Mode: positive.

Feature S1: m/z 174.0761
dominant | 57.0342 [C3H5O+] 148.0969
major | 104.0710 [C4H10NO2+ (loss of C3H2O2)] 128.0707 [C6H10NO2+ (loss of CH2O2)] 132.0655 [C5H10NO3+ (loss of C2H2O)] 132.0806 146.0812 [C6H12NO3+ (loss of CO)] 158.0815 174.0763 [C7H12NO4+ (precursor)]
minor | 56.0502 [C3H6N+] 86.0606 [C4H8NO+ (loss of C3H4O3)] 118.0655 149.0118 151.9375
Annotation: Ion formula C7H12NO4+; adduct and structure open. RT = 4.3 min

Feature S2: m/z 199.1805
dominant | 74.0970 [C4H12N+]
major | 100.0762 [C5H10NO+ (loss of C6H13N)] 128.9508 172.0966 199.1806 [C11H23N2O+ (precursor)]
minor | 55.9350 57.0340 [C3H5O+] 72.0451 [C3H6NO+] 83.0859 [C6H11+] 125.0025 128.0704 131.9744 135.9452 146.9615
Annotation: Likely formula C11H22N2O ([M+H]+, ion C11H23N2O+). Likely class: Organic carbonic acids and derivatives. RT = 3.8 min.
Candidates for C11H22N2O [M+H]+, with the chance of each: 3-cyclohexyl-1,1-diethylurea, CCN(CC)C(=O)NC1CCCCC1 45%; not listed 55%

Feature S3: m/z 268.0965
dominant | 268.0965 [C16H14NO3+ (precursor)]
major | 212.1068 [C14H14NO+ (loss of C2O2)]
minor | 184.1120 [C13H14N+ (loss of C3O3)]
trace | 67.0219 185.1155 196.1122 213.1104 240.1020 [C15H14NO2+ (loss of CO)]
Annotation: Ion formula C16H14NO3+; adduct and structure open. Likely class: Coumarins and derivatives. RT = 4.5 min.
Candidates for C16H15NO4 [M+H-H2O]+, with the chance of each: Coumarin 343, O=C(O)c1cc2cc3c4c(c2oc1=O)CCCN4CCC3 30%; not listed 70%

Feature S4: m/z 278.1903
dominant | 91.0547 [C7H7+] 105.0702 [C8H9+] 117.0700 [C9H9+] 219.0570 233.1325 [C18H17+ (loss of C2H7N)] 278.1903 [C20H24N+ (precursor)]
major | 84.0813 [C5H10N+] 155.0856 [C12H11+] 191.0855 [C15H11+ (loss of C5H13N)] 201.0466 204.0437 218.1088 [C17H14+•] 234.1356
minor | 205.1015 [C16H13+ (loss of C4H11N)]
Annotation: Ion formula C20H24N+; adduct and structure open. Likely class: Dibenzocycloheptenes. RT = 4.4 min

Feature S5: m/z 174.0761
dominant | 57.0342 [C3H5O+] 148.0968
major | 56.0502 [C3H6N+] 86.0606 [C4H8NO+ (loss of C3H4O3)] 104.0710 [C4H10NO2+ (loss of C3H2O2)] 128.0708 [C6H10NO2+ (loss of CH2O2)] 132.0654 [C5H10NO3+ (loss of C2H2O)] 132.0806 146.0812 [C6H12NO3+ (loss of CO)] 149.0120 158.0814 174.0761 [C7H12NO4+ (precursor)]
minor | 131.0018 151.9371
Annotation: Ion formula C7H12NO4+; adduct and structure open. RT = 3.7 min

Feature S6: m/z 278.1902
dominant | 91.0547 [C7H7+] 105.0702 [C8H9+] 117.0701 [C9H9+] 219.0569 233.1324 [C18H17+ (loss of C2H7N)] 278.1902 [C20H24N+ (precursor)]
major | 84.0814 [C5H10N+] 155.0857 [C12H11+] 191.0855 [C15H11+ (loss of C5H13N)] 201.0465 204.0440 205.1011 [C16H13+ (loss of C4H11N)] 218.1095 [C17H14+•] 234.1361
Annotation: Ion formula C20H24N+; adduct and structure open. Likely class: Dibenzocycloheptenes. RT = 4.1 min

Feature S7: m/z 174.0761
dominant | 57.0342 [C3H5O+] 148.0968 174.0760 [C7H12NO4+ (precursor)]
major | 104.0709 [C4H10NO2+ (loss of C3H2O2)] 128.0706 [C6H10NO2+ (loss of CH2O2)] 132.0654 [C5H10NO3+ (loss of C2H2O)] 132.0807 146.0810 [C6H12NO3+ (loss of CO)] 149.0115 149.0233 158.0813
minor | 56.0502 [C3H6N+] 86.0607 [C4H8NO+ (loss of C3H4O3)] 151.9375
Annotation: Ion formula C7H12NO4+; adduct and structure open. RT = 4.1 min

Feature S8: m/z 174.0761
dominant | 57.0342 [C3H5O+] 148.0968
major | 56.0502 [C3H6N+] 86.0606 [C4H8NO+ (loss of C3H4O3)] 104.0711 [C4H10NO2+ (loss of C3H2O2)] 128.0708 [C6H10NO2+ (loss of CH2O2)] 132.0656 [C5H10NO3+ (loss of C2H2O)] 132.0807 146.0813 [C6H12NO3+ (loss of CO)] 149.0121 158.0814 174.0763 [C7H12NO4+ (precursor)]
minor | 131.0016 151.9377
Annotation: Ion formula C7H12NO4+; adduct and structure open. RT = 3.9 min

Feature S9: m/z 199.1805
dominant | 74.0970 [C4H12N+]
major | 100.0760 [C5H10NO+ (loss of C6H13N)] 128.9507 199.1800 [C11H23N2O+ (precursor)]
minor | 57.0340 [C3H5O+] 72.0446 [C3H6NO+] 83.0857 [C6H11+] 115.9792 125.0024 128.0705 131.9740 135.9452 146.9611 172.0973
Annotation: Likely formula C11H22N2O ([M+H]+, ion C11H23N2O+). RT = 4.2 min.
Candidates for C11H22N2O [M+H]+, with the chance of each: 3-cyclohexyl-1,1-diethylurea, CCN(CC)C(=O)NC1CCCCC1 45%; not listed 55%

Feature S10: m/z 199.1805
dominant | 74.0971 [C4H12N+]
major | 100.0761 [C5H10NO+ (loss of C6H13N)] 128.9510 199.1803 [C11H23N2O+ (precursor)]
minor | 55.9349 57.0340 [C3H5O+] 72.0448 [C3H6NO+] 83.0857 [C6H11+] 106.9917 125.0023 135.9457 146.9610 155.9743 172.0971
Annotation: Likely formula C11H22N2O ([M+H]+, ion C11H23N2O+). RT = 4.3 min.
Candidates for C11H22N2O [M+H]+, with the chance of each: 3-cyclohexyl-1,1-diethylurea, CCN(CC)C(=O)NC1CCCCC1 45%; not listed 55%

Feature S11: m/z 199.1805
dominant | 74.0970 [C4H12N+]
major | 100.0760 [C5H10NO+ (loss of C6H13N)] 128.9511 199.1803 [C11H23N2O+ (precursor)]
minor | 55.9350 57.0342 [C3H5O+] 57.0706 [C4H9+] 72.0449 [C3H6NO+] 83.0860 [C6H11+] 125.0026 135.9453 146.9614 172.0966 177.9564
Annotation: Likely formula C11H22N2O ([M+H]+, ion C11H23N2O+). Likely class: Organic carbonic acids and derivatives. RT = 4.0 min.
Candidates for C11H22N2O [M+H]+, with the chance of each: 3-cyclohexyl-1,1-diethylurea, CCN(CC)C(=O)NC1CCCCC1 45%; not listed 55%

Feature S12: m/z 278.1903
dominant | 91.0546 [C7H7+] 105.0702 [C8H9+] 117.0701 [C9H9+] 219.0569 233.1323 [C18H17+ (loss of C2H7N)] 278.1902 [C20H24N+ (precursor)]
major | 84.0812 [C5H10N+] 155.0855 [C12H11+] 191.0852 [C15H11+ (loss of C5H13N)] 201.0463 204.0438 205.1007 218.1086 [C17H14+•] 234.1355
Annotation: Ion formula C20H24N+; adduct and structure open. Likely class: Dibenzocycloheptenes. RT = 4.3 min

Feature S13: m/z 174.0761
dominant | 57.0342 [C3H5O+] 148.0969 174.0763 [C7H12NO4+ (precursor)]
major | 56.0502 [C3H6N+] 104.0709 [C4H10NO2+ (loss of C3H2O2)] 128.0709 [C6H10NO2+ (loss of CH2O2)] 132.0654 [C5H10NO3+ (loss of C2H2O)] 132.0806 146.0812 [C6H12NO3+ (loss of CO)] 149.0119 158.0815
minor | 86.0604 [C4H8NO+ (loss of C3H4O3)] 118.0653 151.9372
Annotation: Ion formula C7H12NO4+; adduct and structure open. RT = 3.9 min

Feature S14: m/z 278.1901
dominant | 91.0546 [C7H7+] 105.0702 [C8H9+] 117.0702 [C9H9+] 219.0570 233.1326 [C18H17+ (loss of C2H7N)] 278.1902 [C20H24N+ (precursor)]
major | 84.0813 [C5H10N+] 155.0854 [C12H11+] 191.0854 [C15H11+ (loss of C5H13N)] 201.0463 204.0441 218.1082 234.1357
minor | 205.1012 [C16H13+ (loss of C4H11N)]
Annotation: Ion formula C20H24N+; adduct and structure open. Likely class: Dibenzocycloheptenes. RT = 4.5 min

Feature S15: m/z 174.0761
dominant | 57.0342 [C3H5O+] 148.0967 174.0759 [C7H12NO4+ (precursor)]
major | 86.0605 [C4H8NO+ (loss of C3H4O3)] 104.0710 [C4H10NO2+ (loss of C3H2O2)] 128.0708 [C6H10NO2+ (loss of CH2O2)] 132.0655 [C5H10NO3+ (loss of C2H2O)] 132.0806 146.0812 [C6H12NO3+ (loss of CO)] 149.0120 158.0813
minor | 56.0502 [C3H6N+] 131.0016 151.9376
Annotation: Ion formula C7H12NO4+; adduct and structure open. RT = 4.0 min

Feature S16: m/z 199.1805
dominant | 74.0970 [C4H12N+]
major | 100.0760 [C5H10NO+ (loss of C6H13N)] 128.9509 199.1804 [C11H23N2O+ (precursor)]
minor | 55.9350 72.0449 [C3H6NO+] 83.0861 [C6H11+] 125.0028 128.0706 131.9738 135.9456 146.9612 155.9740 172.0971
Annotation: Likely formula C11H22N2O ([M+H]+, ion C11H23N2O+). Likely class: Organic carbonic acids and derivatives. RT = 3.9 min.
Candidates for C11H22N2O [M+H]+, with the chance of each: 3-cyclohexyl-1,1-diethylurea, CCN(CC)C(=O)NC1CCCCC1 45%; not listed 55%

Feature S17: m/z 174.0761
dominant | 57.0342 [C3H5O+] 148.0968 174.0763 [C7H12NO4+ (precursor)]
major | 56.0501 [C3H6N+] 104.0709 [C4H10NO2+ (loss of C3H2O2)] 128.0708 [C6H10NO2+ (loss of CH2O2)] 132.0655 [C5H10NO3+ (loss of C2H2O)] 132.0807 146.0811 [C6H12NO3+ (loss of CO)] 149.0119 158.0815
minor | 86.0606 [C4H8NO+ (loss of C3H4O3)] 118.0653 151.9373
Annotation: Ion formula C7H12NO4+; adduct and structure open. RT = 4.4 min

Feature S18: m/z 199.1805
dominant | 74.0970 [C4H12N+]
major | 100.0760 [C5H10NO+ (loss of C6H13N)] 128.9508 172.0968 199.1805 [C11H23N2O+ (precursor)]
minor | 55.9350 57.0341 [C3H5O+] 72.0447 [C3H6NO+] 83.0859 [C6H11+] 106.9920 125.0026 135.9453 146.9610 153.9556
Annotation: Likely formula C11H22N2O ([M+H]+, ion C11H23N2O+). RT = 4.1 min.
Candidates for C11H22N2O [M+H]+, with the chance of each: 3-cyclohexyl-1,1-diethylurea, CCN(CC)C(=O)NC1CCCCC1 45%; not listed 55%

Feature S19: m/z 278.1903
dominant | 91.0547 [C7H7+] 105.0702 [C8H9+] 117.0701 [C9H9+] 219.0571 233.1325 [C18H17+ (loss of C2H7N)] 278.1902 [C20H24N+ (precursor)]
major | 84.0814 [C5H10N+] 155.0856 [C12H11+] 191.0856 [C15H11+ (loss of C5H13N)] 201.0464 205.1012 [C16H13+ (loss of C4H11N)] 218.1090 [C17H14+•] 234.1359
minor | 204.0437
Annotation: Ion formula C20H24N+; adduct and structure open. Likely class: Dibenzocycloheptenes. RT = 4.0 min

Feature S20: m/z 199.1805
dominant | 74.0970 [C4H12N+]
major | 100.0760 [C5H10NO+ (loss of C6H13N)] 128.9509 146.9616 199.1806 [C11H23N2O+ (precursor)]
minor | 55.9351 72.0450 [C3H6NO+] 83.0859 [C6H11+] 98.0605 [C5H8NO+] 128.0707 131.9740 135.9452 153.9563 172.0970
Annotation: Likely formula C11H22N2O ([M+H]+, ion C11H23N2O+). Likely class: Organic carbonic acids and derivatives. RT = 4.4 min.
Candidates for C11H22N2O [M+H]+, with the chance of each: 3-cyclohexyl-1,1-diethylurea, CCN(CC)C(=O)NC1CCCCC1 45%; not listed 55%

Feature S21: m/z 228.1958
dominant | 95.0860 [C7H11+] 109.1015 [C8H13+]
major | 55.0550 [C4H7+] 67.0549 [C5H7+] 69.0706 [C5H9+] 81.0704 [C6H9+] 83.0860 [C6H11+] 97.1015 [C7H13+] 175.1485 [C13H19+ (loss of 2 H2O + NH3)]
minor | 57.0704 [C4H9+] 93.0575 93.0703 [C7H9+] 119.0857 [C9H11+] 133.1009 [C10H13+ (loss of C3H13NO2)]
Annotation: Ion formula C13H26NO2+; adduct and structure open. RT = 3.8 min

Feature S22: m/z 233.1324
dominant | 91.0546 [C7H7+] 233.1324 [C18H17+ (precursor)]
major | 105.0701 [C8H9+] 117.0701 [C9H9+] 191.0858 [C15H11+ (loss of C3H6)] 205.1004 218.1084
minor | 57.0704 [C4H9+] 73.0289 92.0579 155.0854 [C12H11+ (loss of C6H6)] 203.0848 204.0931 [C16H12+•] 213.0117
Annotation: Ion formula C18H17+; adduct and structure open. RT = 3.6 min.
Candidates, with the chance of each: C=CC=C1c2ccccc2CCc2ccccc21 as [M+H]+ 11%; OCCC=C1c2ccccc2CCc2ccccc21 as [M+H-H2O]+ 3%; not listed 86%

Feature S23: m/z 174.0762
dominant | 57.0342 [C3H5O+] 148.0968
major | 104.0709 [C4H10NO2+ (loss of C3H2O2)] 128.0707 [C6H10NO2+ (loss of CH2O2)] 132.0657 [C5H10NO3+ (loss of C2H2O)] 132.0807 146.0812 [C6H12NO3+ (loss of CO)] 149.0120 158.0816 174.0761 [C7H12NO4+ (precursor)]
minor | 56.0503 [C3H6N+] 86.0606 [C4H8NO+ (loss of C3H4O3)] 149.0237 151.9376
Annotation: Ion formula C7H12NO4+; adduct and structure open. RT = 4.2 min

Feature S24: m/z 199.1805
dominant | 74.0970 [C4H12N+]
major | 100.0759 [C5H10NO+ (loss of C6H13N)] 128.9506 199.1803 [C11H23N2O+ (precursor)]
minor | 55.9351 57.0341 [C3H5O+] 72.0449 [C3H6NO+] 83.0861 [C6H11+] 128.0706 131.9742 135.9452 146.9608 153.9568 172.0965
Annotation: Likely formula C11H22N2O ([M+H]+, ion C11H23N2O+). Likely class: Organic carbonic acids and derivatives. RT = 3.6 min.
Candidates for C11H22N2O [M+H]+, with the chance of each: 3-cyclohexyl-1,1-diethylurea, CCN(CC)C(=O)NC1CCCCC1 45%; not listed 55%

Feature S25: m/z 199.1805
dominant | 74.0970 [C4H12N+]
major | 100.0761 [C5H10NO+ (loss of C6H13N)] 128.9509 199.1801 [C11H23N2O+ (precursor)]
minor | 57.0342 [C3H5O+] 72.0450 [C3H6NO+] 83.0863 [C6H11+] 125.0026 128.0706 131.9744 135.9453 146.9613 172.0964 177.9563
Annotation: Likely formula C11H22N2O ([M+H]+, ion C11H23N2O+). Likely class: Organic carbonic acids and derivatives. RT = 3.7 min.
Candidates for C11H22N2O [M+H]+, with the chance of each: 3-cyclohexyl-1,1-diethylurea, CCN(CC)C(=O)NC1CCCCC1 45%; not listed 55%

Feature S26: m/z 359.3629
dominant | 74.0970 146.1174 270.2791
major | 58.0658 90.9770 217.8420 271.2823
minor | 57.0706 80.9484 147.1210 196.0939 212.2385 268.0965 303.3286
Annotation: No annotation. RT = 4.6 min

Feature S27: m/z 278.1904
dominant | 91.0547 [C7H7+] 105.0702 [C8H9+] 117.0701 [C9H9+] 233.1324 [C18H17+ (loss of C2H7N)] 278.1902 [C20H24N+ (precursor)]
major | 84.0813 [C5H10N+] 155.0855 [C12H11+] 191.0854 [C15H11+ (loss of C5H13N)] 205.1012 [C16H13+ (loss of C4H11N)] 218.1089 [C17H14+•] 234.1355
minor | 58.0658 [C3H8N+] 129.0700 [C10H9+] 179.0853 [C14H11+ (loss of C6H13N)]
Annotation: Ion formula C20H24N+; adduct and structure open. Likely class: Dibenzocycloheptenes. RT = 3.7 min

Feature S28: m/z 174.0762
dominant | 57.0342 [C3H5O+] 148.0967
major | 104.0710 [C4H10NO2+ (loss of C3H2O2)] 128.0707 [C6H10NO2+ (loss of CH2O2)] 132.0654 [C5H10NO3+ (loss of C2H2O)] 132.0807 146.0812 [C6H12NO3+ (loss of CO)] 149.0121 158.0813 174.0762 [C7H12NO4+ (precursor)]
minor | 56.0502 [C3H6N+] 86.0607 [C4H8NO+ (loss of C3H4O3)] 131.0019 151.9377
Annotation: Ion formula C7H12NO4+; adduct and structure open. RT = 3.8 min

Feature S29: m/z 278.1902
dominant | 91.0546 [C7H7+] 105.0702 [C8H9+] 117.0701 [C9H9+] 233.1323 [C18H17+ (loss of C2H7N)] 278.1901 [C20H24N+ (precursor)]
major | 84.0813 [C5H10N+] 155.0854 [C12H11+] 191.0854 [C15H11+ (loss of C5H13N)] 205.1010 [C16H13+ (loss of C4H11N)] 218.1087 [C17H14+•] 234.1356
minor | 58.0658 [C3H8N+] 129.0700 [C10H9+] 179.0853 [C14H11+ (loss of C6H13N)]
Annotation: Ion formula C20H24N+; adduct and structure open. Likely class: Dibenzocycloheptenes. RT = 3.6 min

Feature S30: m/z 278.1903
dominant | 91.0546 [C7H7+] 105.0702 [C8H9+] 117.0701 [C9H9+] 219.0569 233.1323 [C18H17+ (loss of C2H7N)] 278.1902 [C20H24N+ (precursor)]
major | 84.0813 [C5H10N+] 155.0855 [C12H11+] 191.0854 [C15H11+ (loss of C5H13N)] 201.0463 205.1005 218.1089 [C17H14+•] 234.1360
minor | 204.0437
Annotation: Ion formula C20H24N+; adduct and structure open. Likely class: Dibenzocycloheptenes. RT = 4.1 min

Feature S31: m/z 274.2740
dominant | 274.2739 [C16H36NO2+ (precursor)]
minor | 70.0658 [C4H8N+] 71.0939 73.0288 [C3H5O2+] 88.0761 [C4H10NO+] 106.0864 [C4H12NO2+] 119.9590 229.9272 235.1675 256.2630
Annotation: Ion formula C16H36NO2+; adduct and structure open. RT = 4.4 min.
Candidates, with the chance of each: Palmitic acid, CCCCCCCCCCCCCCCC(=O)O as [M+NH4]+ 30%; Lauryldiethanolamine, CCCCCCCCCCCCN(CCO)CCO as [M+H]+ 9%; not listed 61%

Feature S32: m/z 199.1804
dominant | 74.0970 [C4H12N+]
major | 100.0760 [C5H10NO+ (loss of C6H13N)] 128.9507 199.1801 [C11H23N2O+ (precursor)]
minor | 55.9350 57.0341 [C3H5O+] 72.0448 [C3H6NO+] 83.0859 [C6H11+] 106.9921 125.0027 128.0706 135.9452 146.9612 172.0970
Annotation: Likely formula C11H22N2O ([M+H]+, ion C11H23N2O+). Likely class: Organic carbonic acids and derivatives. RT = 4.5 min.
Candidates for C11H22N2O [M+H]+, with the chance of each: 3-cyclohexyl-1,1-diethylurea, CCN(CC)C(=O)NC1CCCCC1 45%; not listed 55%

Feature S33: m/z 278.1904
dominant | 91.0547 [C7H7+] 105.0702 [C8H9+] 117.0702 [C9H9+] 233.1324 [C18H17+ (loss of C2H7N)] 278.1902 [C20H24N+ (precursor)]
major | 84.0813 [C5H10N+] 155.0856 [C12H11+] 191.0855 [C15H11+ (loss of C5H13N)] 201.0465 204.0439 218.1094 [C17H14+•] 219.0569 234.1360
minor | 205.1010 [C16H13+ (loss of C4H11N)]
Annotation: Ion formula C20H24N+; adduct and structure open. Likely class: Dibenzocycloheptenes. RT = 4.2 min

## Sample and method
MS platform: Q Exactive HF
Preparation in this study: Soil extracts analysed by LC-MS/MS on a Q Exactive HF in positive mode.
Sample: run type: pooled QC
Data set: Tuebingen Forest Soil Meta-Metabolome
